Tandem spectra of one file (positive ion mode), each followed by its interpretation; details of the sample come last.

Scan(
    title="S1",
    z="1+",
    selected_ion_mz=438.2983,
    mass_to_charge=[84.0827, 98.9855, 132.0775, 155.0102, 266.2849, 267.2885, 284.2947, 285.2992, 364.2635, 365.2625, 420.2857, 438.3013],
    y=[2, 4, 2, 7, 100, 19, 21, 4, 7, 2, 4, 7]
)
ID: [M+H]+ of LPE O-16:1, C21H44NO6P; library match, given at the level the spectrum supports. Double-bond position and branching are not determined. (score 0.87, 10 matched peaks). Retention time: 7.2 min.
Peak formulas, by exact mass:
  438.3013 C21H45NO6P+ precursor
  284.2947 C18H38NO+
  266.2849 C18H36N+
  155.0102 C3H8O5P+

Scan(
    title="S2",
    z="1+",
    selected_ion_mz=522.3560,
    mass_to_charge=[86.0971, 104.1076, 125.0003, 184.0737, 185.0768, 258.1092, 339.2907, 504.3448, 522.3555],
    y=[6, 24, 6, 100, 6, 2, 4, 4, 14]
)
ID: Fragments are those of a lysophosphatidylcholine. Mass fits LPC 18:1, C26H52NO7P, as [M+H]+. Retention time: 7.2 min.
Peak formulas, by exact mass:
  522.3555 C26H53NO7P+ precursor
  184.0737 C5H15NO4P+
  125.0003 C2H6O4P+
  104.1076 C5H14NO+
  86.0971 C5H12N+

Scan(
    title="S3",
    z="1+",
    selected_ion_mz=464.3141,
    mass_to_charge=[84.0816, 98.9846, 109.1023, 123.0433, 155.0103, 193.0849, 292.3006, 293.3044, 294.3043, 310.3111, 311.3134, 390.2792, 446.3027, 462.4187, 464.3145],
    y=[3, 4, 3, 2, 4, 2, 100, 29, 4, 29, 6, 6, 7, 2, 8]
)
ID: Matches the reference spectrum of LPE O-18:2: C23H46NO6P, ion [M+H]+. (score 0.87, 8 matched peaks). Retention time: 7.3 min.
Peak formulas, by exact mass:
  464.3145 C23H47NO6P+ precursor
  446.3027 C23H45NO5P+ (H2O lost)
  390.2792 C20H41NO4P+ (C3H6O2 lost)
  310.3111 C20H40NO+
  292.3006 C20H38N+
  155.0103 C3H8O5P+

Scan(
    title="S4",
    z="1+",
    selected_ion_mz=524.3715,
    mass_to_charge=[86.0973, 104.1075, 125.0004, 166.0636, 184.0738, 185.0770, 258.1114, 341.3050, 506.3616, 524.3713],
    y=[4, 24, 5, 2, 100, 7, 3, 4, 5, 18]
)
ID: Fragments are those of a lysophosphatidylcholine. Mass fits LPC 18:0, C26H54NO7P, as [M+H]+. The spectrum gives chain length, not branching or attachment site. Retention time: 7.6 min.
Peak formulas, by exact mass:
  524.3713 C26H55NO7P+ precursor
  506.3616 C26H53NO6P+ (H2O lost)
  341.3050 C21H41O3+
  184.0738 C5H15NO4P+
  125.0004 C2H6O4P+
  104.1075 C5H14NO+

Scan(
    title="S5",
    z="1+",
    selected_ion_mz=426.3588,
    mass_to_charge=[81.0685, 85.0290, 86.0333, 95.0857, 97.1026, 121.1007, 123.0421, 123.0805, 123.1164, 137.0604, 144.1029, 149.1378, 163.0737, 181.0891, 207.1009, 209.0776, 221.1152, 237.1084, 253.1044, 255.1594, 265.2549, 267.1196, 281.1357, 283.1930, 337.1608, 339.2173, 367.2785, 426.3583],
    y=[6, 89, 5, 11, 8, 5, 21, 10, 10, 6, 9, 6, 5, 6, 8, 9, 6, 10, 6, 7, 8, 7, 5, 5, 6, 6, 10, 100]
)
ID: The ion is C25H48NO4+. Estimated probability 0.98. Retention time: 7.7 min.
Peak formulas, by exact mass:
  426.3583 C25H48NO4+ precursor
  255.1594 C14H23O4+
  144.1029 C7H14NO2+
  123.1164 C9H15+
  121.1007 C9H13+
  95.0857 C7H11+
  85.0290 C4H5O2+

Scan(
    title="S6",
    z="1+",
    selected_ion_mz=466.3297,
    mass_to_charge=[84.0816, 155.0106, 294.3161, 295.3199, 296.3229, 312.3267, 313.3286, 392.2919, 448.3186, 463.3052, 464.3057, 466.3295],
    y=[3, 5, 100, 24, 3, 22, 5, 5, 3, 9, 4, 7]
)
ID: C23H49NO6P+; most likely C23H48NO6P as [M+H]+. No structure assigned. Estimated probability 0.98. Retention time: 7.8 min.
Ranked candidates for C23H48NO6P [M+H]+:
  CCCCCCCCC=CCCCCCCCCNCCOP(=O)(O)OCC(O)CO (in silico) (0.09)
  other (0.91)
Peak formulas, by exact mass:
  466.3295 C23H49NO6P+ precursor
  392.2919 C20H43NO4P+ (C3H6O2 lost)
  312.3267 C20H42NO+
  294.3161 C20H40N+
  155.0106 C3H8O5P+

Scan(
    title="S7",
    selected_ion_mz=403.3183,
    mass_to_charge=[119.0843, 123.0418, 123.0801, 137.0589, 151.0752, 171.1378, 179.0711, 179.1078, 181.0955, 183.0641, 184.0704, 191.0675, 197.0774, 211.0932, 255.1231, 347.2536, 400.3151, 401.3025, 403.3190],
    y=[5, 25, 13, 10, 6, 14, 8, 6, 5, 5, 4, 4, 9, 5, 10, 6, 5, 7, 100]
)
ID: No annotation. Retention time: 8.6 min.

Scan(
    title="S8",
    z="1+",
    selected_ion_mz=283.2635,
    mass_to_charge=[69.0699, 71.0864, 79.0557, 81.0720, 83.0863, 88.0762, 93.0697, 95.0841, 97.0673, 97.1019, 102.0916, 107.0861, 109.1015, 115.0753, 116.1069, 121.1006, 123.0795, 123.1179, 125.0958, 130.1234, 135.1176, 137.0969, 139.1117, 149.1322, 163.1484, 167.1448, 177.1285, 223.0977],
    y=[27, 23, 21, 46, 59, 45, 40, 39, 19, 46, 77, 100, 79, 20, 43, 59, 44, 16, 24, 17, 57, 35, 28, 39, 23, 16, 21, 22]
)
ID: The ion is C18H35O2+. Estimated probability 1.00. Retention time: 8.9 min.
Peak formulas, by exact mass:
  149.1322 C11H17+
  139.1117 C9H15O+
  137.0969 C9H13O+
  135.1176 C10H15+
  125.0958 C8H13O+
  123.1179 C9H15+
  121.1006 C9H13+
  115.0753 C6H11O2+
  109.1015 C8H13+
  107.0861 C8H11+
  97.1019 C7H13+
  93.0697 C7H9+
  83.0863 C6H11+
  71.0864 C5H11+
  69.0699 C5H9+

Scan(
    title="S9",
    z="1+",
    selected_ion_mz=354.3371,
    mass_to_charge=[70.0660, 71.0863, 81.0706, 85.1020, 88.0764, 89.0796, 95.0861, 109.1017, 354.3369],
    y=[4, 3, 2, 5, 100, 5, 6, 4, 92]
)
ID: The ion is C22H44NO2+. Estimated probability 1.00. Retention time: 9.5 min.
Peak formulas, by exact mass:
  354.3369 C22H44NO2+ precursor
  95.0861 C7H11+
  88.0764 C4H10NO+
  85.1020 C6H13+

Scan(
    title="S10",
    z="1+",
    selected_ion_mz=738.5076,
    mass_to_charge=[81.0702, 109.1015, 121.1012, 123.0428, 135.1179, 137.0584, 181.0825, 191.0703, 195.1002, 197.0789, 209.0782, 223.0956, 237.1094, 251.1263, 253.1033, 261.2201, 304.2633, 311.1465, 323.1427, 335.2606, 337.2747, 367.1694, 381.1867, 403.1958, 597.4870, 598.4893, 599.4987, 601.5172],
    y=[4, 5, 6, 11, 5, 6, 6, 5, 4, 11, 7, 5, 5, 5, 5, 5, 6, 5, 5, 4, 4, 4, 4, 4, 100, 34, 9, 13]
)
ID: PE 36:5, C41H72NO8P, [M+H]+; phosphatidylethanolamine by its class-specific fragments. Retention time: 10.2 min.
Peak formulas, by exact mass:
  381.1867 C27H25O2+
  337.2747 C21H37O3+
  335.2606 C21H35O3+
  304.2633 C20H34NO+
  191.0703 C11H11O3+
  135.1179 C10H15+
  121.1012 C9H13+
  109.1015 C8H13+

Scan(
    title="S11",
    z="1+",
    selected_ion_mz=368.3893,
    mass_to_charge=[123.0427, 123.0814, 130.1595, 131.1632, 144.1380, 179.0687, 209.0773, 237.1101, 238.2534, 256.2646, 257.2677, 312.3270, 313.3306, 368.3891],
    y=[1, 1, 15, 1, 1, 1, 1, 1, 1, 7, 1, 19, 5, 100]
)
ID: C24H50NO+; most likely C24H49NO as [M+H]+. No structure assigned. Estimated probability 0.99. Retention time: 10.5 min.
Ranked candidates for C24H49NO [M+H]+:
  N,N-dibutylhexadecanamide, CCCCCCCCCCCCCCCC(=O)N(CCCC)CCCC (0.29)
  CCCCCCCCCCCCCCCC(=O)N(CC(C)C)CC(C)C (in silico) (0.10)
  other (0.61)
Peak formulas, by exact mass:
  368.3891 C24H50NO+ precursor
  312.3270 C20H42NO+ (C4H8 lost)
  256.2646 C16H34NO+
  130.1595 C8H20N+

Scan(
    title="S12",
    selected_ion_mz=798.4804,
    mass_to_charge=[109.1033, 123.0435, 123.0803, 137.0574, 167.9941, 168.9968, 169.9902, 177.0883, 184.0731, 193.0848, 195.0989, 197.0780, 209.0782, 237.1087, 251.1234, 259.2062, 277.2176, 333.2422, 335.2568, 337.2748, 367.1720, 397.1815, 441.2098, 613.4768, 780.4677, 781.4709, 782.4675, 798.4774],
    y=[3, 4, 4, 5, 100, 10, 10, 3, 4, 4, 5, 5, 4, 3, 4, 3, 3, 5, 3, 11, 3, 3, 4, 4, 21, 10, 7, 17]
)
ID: Unknown. Retention time: 10.7 min.

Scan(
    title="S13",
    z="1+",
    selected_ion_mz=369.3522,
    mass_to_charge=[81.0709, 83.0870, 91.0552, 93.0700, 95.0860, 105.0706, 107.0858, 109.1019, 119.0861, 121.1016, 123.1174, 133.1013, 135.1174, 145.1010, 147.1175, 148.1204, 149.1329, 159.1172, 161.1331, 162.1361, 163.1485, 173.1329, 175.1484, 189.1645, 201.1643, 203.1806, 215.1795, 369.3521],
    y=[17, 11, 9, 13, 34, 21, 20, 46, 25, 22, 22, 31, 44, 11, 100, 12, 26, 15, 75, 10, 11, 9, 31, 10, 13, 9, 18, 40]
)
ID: The ion is C27H45+. Class: Steroids and steroid derivatives. Estimated probability 1.00. Retention time: 10.9 min.
Peak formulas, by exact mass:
  369.3521 C27H45+ precursor
  215.1795 C16H23+
  203.1806 C15H23+
  201.1643 C15H21+
  189.1645 C14H21+
  175.1484 C13H19+
  173.1329 C13H17+
  163.1485 C12H19+
  161.1331 C12H17+
  159.1172 C12H15+
  149.1329 C11H17+
  147.1175 C11H15+
  145.1010 C11H13+
  135.1174 C10H15+
  133.1013 C10H13+
  123.1174 C9H15+
  121.1016 C9H13+
  119.0861 C9H11+
  109.1019 C8H13+
  107.0858 C8H11+
  105.0706 C8H9+
  95.0860 C7H11+
  93.0700 C7H9+
  91.0552 C7H7+
  81.0709 C6H9+

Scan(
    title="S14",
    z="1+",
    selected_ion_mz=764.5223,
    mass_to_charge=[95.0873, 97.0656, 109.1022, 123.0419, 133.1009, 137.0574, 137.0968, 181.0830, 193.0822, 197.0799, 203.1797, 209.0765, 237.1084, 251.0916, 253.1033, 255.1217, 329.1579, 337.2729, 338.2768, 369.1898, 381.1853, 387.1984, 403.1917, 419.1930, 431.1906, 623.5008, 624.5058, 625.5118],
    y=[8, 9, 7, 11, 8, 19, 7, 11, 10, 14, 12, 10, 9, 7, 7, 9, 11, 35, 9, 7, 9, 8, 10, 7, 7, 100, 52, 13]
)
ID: Fragments are those of a phosphatidylethanolamine. Mass fits PE 38:6, C43H74NO8P, as [M+H]+. Retention time: 10.9 min.
Peak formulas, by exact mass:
  403.1917 C26H27O4+
  387.1984 C26H27O3+
  251.0916 C13H15O5+
  203.1797 C15H23+
  137.0968 C9H13O+
  133.1009 C10H13+
  109.1022 C8H13+
  97.0656 C6H9O+

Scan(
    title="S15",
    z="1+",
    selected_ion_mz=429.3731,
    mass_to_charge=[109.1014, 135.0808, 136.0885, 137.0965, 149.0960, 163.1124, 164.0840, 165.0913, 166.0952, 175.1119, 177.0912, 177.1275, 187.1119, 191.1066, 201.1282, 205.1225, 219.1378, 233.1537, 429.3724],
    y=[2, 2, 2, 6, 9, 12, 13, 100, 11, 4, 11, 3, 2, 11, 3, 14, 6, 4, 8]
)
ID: The ion is C29H49O2+. Estimated probability 0.96. Retention time: 11.0 min.
Peak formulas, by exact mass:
  429.3724 C29H49O2+ precursor
  233.1537 C15H21O2+
  219.1378 C14H19O2+
  205.1225 C13H17O2+
  191.1066 C12H15O2+
  177.0912 C11H13O2+
  165.0913 C10H13O2+
  164.0840 C10H12O2+•
  163.1124 C11H15O+
  149.0960 C10H13O+
  137.0965 C9H13O+

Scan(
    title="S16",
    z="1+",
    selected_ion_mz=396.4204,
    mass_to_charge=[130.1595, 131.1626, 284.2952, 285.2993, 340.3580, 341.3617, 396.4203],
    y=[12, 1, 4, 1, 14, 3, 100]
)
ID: C26H54NO+; most likely C26H53NO as [M+H]+. No structure assigned. Class: Fatty Acyls. Estimated probability 0.97. Retention time: 11.1 min.
Ranked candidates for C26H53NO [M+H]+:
  N,N-dibutyloctadecanamide, CCCCCCCCCCCCCCCCCC(=O)N(CCCC)CCCC (0.24)
  N,N-bis(2-methylpropyl)octadecanamide, CCCCCCCCCCCCCCCCCC(=O)N(CC(C)C)CC(C)C (0.21)
  N,N-di(butan-2-yl)octadecanamide, CCCCCCCCCCCCCCCCCC(=O)N(C(C)CC)C(C)CC (0.04)
  other (0.51)
Peak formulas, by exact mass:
  396.4203 C26H54NO+ precursor
  340.3580 C22H46NO+ (C4H8 lost)
  284.2952 C18H38NO+
  130.1595 C8H20N+

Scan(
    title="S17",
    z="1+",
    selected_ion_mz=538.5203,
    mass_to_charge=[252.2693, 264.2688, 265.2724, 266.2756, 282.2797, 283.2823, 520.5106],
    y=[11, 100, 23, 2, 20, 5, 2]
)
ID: Lipid: Cer 18:1;O2/16:0 (C34H67NO3, [M+H]+). Retention time: 11.1 min.
Peak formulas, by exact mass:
  282.2797 C18H36NO+
  264.2688 C18H34N+
  252.2693 C17H34N+

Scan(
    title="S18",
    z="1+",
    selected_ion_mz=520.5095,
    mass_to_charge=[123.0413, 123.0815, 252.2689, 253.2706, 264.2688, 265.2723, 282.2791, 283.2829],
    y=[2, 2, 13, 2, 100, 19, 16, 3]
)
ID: Level 3: Cer 18:1;O2/16:0 | C34H67NO3 | [M+H-H2O]+. Double-bond positions are not determined. Retention time: 11.2 min.
Peak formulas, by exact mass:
  282.2791 C18H36NO+
  264.2688 C18H34N+
  252.2689 C17H34N+

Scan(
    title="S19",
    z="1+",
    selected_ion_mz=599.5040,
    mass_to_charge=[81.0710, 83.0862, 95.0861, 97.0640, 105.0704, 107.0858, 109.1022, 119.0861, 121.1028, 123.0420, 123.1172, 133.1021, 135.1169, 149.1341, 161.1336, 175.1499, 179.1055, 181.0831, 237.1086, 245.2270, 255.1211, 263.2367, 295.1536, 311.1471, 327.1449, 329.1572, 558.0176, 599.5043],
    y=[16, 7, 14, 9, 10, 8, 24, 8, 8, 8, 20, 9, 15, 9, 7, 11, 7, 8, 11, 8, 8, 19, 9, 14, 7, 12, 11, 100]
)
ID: The ion is C39H67O4+. Estimated probability 0.93. Retention time: 11.3 min.
Peak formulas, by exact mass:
  599.5043 C39H67O4+ precursor
  263.2367 C18H31O+
  245.2270 C18H29+
  161.1336 C12H17+
  135.1169 C10H15+
  133.1021 C10H13+
  123.1172 C9H15+
  119.0861 C9H11+
  109.1022 C8H13+
  107.0858 C8H11+
  105.0704 C8H9+
  95.0861 C7H11+
  83.0862 C6H11+
  81.0710 C6H9+

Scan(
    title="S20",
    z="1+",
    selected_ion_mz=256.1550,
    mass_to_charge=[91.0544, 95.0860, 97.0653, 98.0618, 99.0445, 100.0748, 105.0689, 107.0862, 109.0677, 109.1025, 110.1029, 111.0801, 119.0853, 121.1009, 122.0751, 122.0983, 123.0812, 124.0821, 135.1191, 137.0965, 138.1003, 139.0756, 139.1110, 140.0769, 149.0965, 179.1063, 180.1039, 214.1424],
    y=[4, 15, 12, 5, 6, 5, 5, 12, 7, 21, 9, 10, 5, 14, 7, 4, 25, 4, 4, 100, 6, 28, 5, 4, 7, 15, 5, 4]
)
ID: The ion is C13H22NO4+. Estimated probability 0.97. Retention time: 11.4 min.
Peak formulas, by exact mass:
  179.1063 C11H15O2+ (C2H7NO2 lost)
  149.0965 C10H13O+
  139.0756 C8H11O2+
  137.0965 C9H13O+
  121.1009 C9H13+
  119.0853 C9H11+
  111.0801 C7H11O+
  107.0862 C8H11+
  99.0445 C5H7O2+
  97.0653 C6H9O+
  95.0860 C7H11+

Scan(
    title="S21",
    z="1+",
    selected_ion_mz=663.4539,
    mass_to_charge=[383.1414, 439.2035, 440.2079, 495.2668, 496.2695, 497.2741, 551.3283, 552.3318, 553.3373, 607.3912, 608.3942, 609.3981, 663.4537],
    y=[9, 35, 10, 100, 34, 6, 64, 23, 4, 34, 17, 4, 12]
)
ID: Level 2: Tris(2,4-di-tert-butylphenyl)phosphate | C42H63O4P | [M+H]+ | CC(C)(C)c1ccc(OP(=O)(Oc2ccc(C(C)(C)C)cc2C(C)(C)C)Oc2ccc(C(C)(C)C)cc2C(C)(C)C)c(C(C)(C)C)c1. Retention time: 11.5 min.
Peak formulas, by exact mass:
  663.4537 C42H64O4P+ precursor
  607.3912 C38H56O4P+ (C4H8 lost)
  551.3283 C34H48O4P+
  495.2668 C30H40O4P+
  439.2035 C26H32O4P+
  383.1414 C22H24O4P+

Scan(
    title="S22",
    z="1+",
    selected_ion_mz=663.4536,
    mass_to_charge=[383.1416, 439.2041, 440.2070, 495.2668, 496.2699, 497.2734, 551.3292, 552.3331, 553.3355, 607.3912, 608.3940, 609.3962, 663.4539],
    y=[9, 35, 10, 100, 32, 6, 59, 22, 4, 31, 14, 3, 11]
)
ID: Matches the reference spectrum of Tris(2,4-di-tert-butylphenyl)phosphate. Formula C42H63O4P, ion [M+H]+, structure CC(C)(C)c1ccc(OP(=O)(Oc2ccc(C(C)(C)C)cc2C(C)(C)C)Oc2ccc(C(C)(C)C)cc2C(C)(C)C)c(C(C)(C)C)c1. No standard was run, so an isomer is possible. Retention time: 11.6 min.
Peak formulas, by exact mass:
  663.4539 C42H64O4P+ precursor
  607.3912 C38H56O4P+ (C4H8 lost)
  551.3292 C34H48O4P+
  495.2668 C30H40O4P+
  439.2041 C26H32O4P+
  383.1416 C22H24O4P+

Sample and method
Source given for the study: food metagenome
Mass spectrometer: maXis
Preparation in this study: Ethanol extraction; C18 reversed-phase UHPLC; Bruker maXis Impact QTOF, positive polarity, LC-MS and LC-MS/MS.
Setting: Amazon food
Method: C18 RP-UHPLC, maXis Impact, positive mode
Food: Chicken
Material: food
Extract: ethanol
Project: UrbanizationGradient Foods
Keywords: food, amazon
